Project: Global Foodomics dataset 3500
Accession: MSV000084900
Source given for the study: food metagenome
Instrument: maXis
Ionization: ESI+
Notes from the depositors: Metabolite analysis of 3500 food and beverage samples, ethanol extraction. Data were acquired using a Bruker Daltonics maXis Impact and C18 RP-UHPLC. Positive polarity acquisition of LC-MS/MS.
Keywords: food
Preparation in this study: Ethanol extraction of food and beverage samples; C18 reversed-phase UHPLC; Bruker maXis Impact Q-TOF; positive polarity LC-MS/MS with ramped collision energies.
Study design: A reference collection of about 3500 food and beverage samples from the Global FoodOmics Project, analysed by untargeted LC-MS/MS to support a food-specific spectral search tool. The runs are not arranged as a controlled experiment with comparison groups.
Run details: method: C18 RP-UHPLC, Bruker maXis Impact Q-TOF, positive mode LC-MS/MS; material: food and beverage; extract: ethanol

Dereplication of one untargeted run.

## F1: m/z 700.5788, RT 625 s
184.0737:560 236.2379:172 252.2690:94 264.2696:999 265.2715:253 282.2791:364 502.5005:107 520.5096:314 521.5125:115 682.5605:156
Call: No annotation.

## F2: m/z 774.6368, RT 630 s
184.0742:999[C5H15NO4P+] 185.0773:67 223.0634:93 285.0111:58 299.0628:114 355.0706:251 356.0720:70 359.0298:110 371.1010:71 774.6363:65[C44H89NO7P+ (precursor)]
Call: [M+H]+ of PC O-36:1, C44H88NO7P (rule-based lipid annotation).

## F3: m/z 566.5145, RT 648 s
252.2695:256[C17H34N+] 253.2725:39 264.2694:999[C18H34N+] 265.2720:205 282.2795:167[C18H36NO+] 283.2841:44 518.4917:38 530.4944:49[C35H64NO2+ (loss of 2 H2O)] 531.5018:21 548.5034:30
Call: Lipid Cer 35:2;O3 (C35H67NO4, [M+H]+); chains and positions are not fixed.

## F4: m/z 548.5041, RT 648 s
252.2711:260[C17H34N+] 253.2770:47 264.2142:32 264.2693:999[C18H34N+] 265.2722:237 266.2726:38 282.2795:173[C18H36NO+] 283.2813:39 530.4991:31 545.4014:37
Call: ceramide; Cer 18:1;O2/17:2; C35H65NO3; [M+H]+.

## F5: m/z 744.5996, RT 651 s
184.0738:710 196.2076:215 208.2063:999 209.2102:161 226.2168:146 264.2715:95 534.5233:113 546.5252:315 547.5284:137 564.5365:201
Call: Not annotated.
